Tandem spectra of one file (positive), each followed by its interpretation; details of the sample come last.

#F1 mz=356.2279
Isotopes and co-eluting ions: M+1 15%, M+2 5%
59.0497  12 [C3H7O+]
70.0656  7
73.0289  10 [C3H5O2+]
84.0811  9
85.1048  3
86.0964  5
87.0441  97 [C4H7O2+]
89.0597  77 [C4H9O2+]
91.0572  7
92.9024  3
103.0753  14 [C5H11O2+]
131.0701  34 [C6H11O3+]
133.0858  34
137.0595  4 [C8H9O2+]
147.1012  3
175.0971  16 [C8H15O4+]
177.1118  13 [C8H17O4+]
264.9322  3
339.2004  9 [C15H31O8+ (loss of NH3)]
356.2278  100 [C15H34NO8+ (precursor)]
What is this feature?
Composition C15H34NO8+; not identified further. Estimated probability 0.97. RT 7.0 min. Collision energy 30.

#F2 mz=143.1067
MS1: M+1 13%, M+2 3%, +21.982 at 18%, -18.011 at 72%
85.0649  100 [C5H9O+ (loss of C3H6O)]
98.0599  18
120.0234  31
Best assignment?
Composition C8H15O2+; not identified further. Estimated probability 0.98. RT 7.0 min. Collision energy 30.

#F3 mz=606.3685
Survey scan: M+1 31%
59.0497  4 [C3H7O+]
70.0657  7
84.0810  11
87.0441  44 [C4H7O2+]
89.0598  64 [C4H9O2+]
102.0551  4
103.0389  53 [C4H7O3+]
103.0754  3 [C5H11O2+]
113.0598  7 [C6H9O2+]
117.0911  3 [C6H13O2+]
120.0810  4
131.0704  7 [C6H11O3+]
133.0861  33
147.0654  11 [C6H11O4+]
160.9637  4
177.1125  12 [C8H17O4+]
191.0914  9 [C8H15O5+]
296.3451  4
542.4083  3
543.2999  10 [C24H47O13+ (loss of C2H9NO)]
561.3087  6
606.3690  100 [C26H56NO14+ (precursor)]
Annotation?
Ion C26H56NO14+, likely [M+NH4]+ of C26H52O14; structure open. Estimated probability 0.96. RT 7.0 min. Collision energy 30.
Structure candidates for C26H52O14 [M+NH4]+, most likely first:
11% CCOC(=O)COCCOCCOCCOCCOCCOCCOCCOCCOCCOCCOCCO (in silico)
6% COC(=O)CCOCCOCCOCCOCCOCCOCCOCCOCCOCCOCCOCCO
83% other

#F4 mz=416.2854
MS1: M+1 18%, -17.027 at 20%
59.0497  23 [C3H7O+]
70.0655  4
73.0289  6 [C3H5O2+]
84.0809  4
86.0966  9
87.0442  16 [C4H7O2+]
89.0597  100 [C4H9O2+]
103.0753  5 [C5H11O2+]
107.0698  4
117.0545  12 [C5H9O3+]
131.0702  4 [C6H11O3+]
133.0858  47
147.1017  5 [C7H15O3+]
175.0964  3
177.1120  19 [C8H17O4+]
283.1748  7 [C12H27O7+]
323.2059  4
341.2177  17 [C15H33O8+ (loss of C3H9NO)]
351.2021  4
399.2614  40
400.2663  4
416.2858  8 [C18H42NO9+ (precursor)]
What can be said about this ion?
Ion C18H42NO9+, likely [M+NH4]+ of C18H38O9; structure open. Estimated probability 0.95. RT 7.0 min. Collision energy 30.
Structure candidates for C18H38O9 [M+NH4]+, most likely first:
13% CC(O)COC(C)COCCOCCOCCOCCOCCOCCO (in silico)
5% COCCOCCOCCOCCOCCOCCOCCOCCCO
5% COCCOCCOCCOCCOCCOCCOCCOCCOC
3% CC(CO)OCC(C)OCCOCCOCCOCCOCCOCCO (in silico)
74% other

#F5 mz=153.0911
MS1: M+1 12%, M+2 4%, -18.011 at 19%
69.0704  5 [C5H9+ (loss of C4H4O2)]
71.0609  7
79.0548  5 [C6H7+ (loss of C3H6O2)]
91.0541  10 [C7H7+ (loss of C2H6O2)]
93.0699  78 [C7H9+ (loss of C2H4O2)]
97.0649  19 [C6H9O+ (loss of C3H4O)]
107.0854  8 [C8H11+ (loss of CH2O2)]
109.1012  6 [C8H13+ (loss of CO2)]
111.0442  8 [C6H7O2+ (loss of C3H6)]
111.0804  100 [C7H11O+ (loss of C2H2O)]
135.1170  6
153.0910  13 [C9H13O2+ (precursor)]
Which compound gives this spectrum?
Composition C9H13O2+; not identified further. Estimated probability 1.00. RT 7.1 min. Collision energy 30.

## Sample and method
Acquired on: Thermo Scientific Q Exactive Plus
Repository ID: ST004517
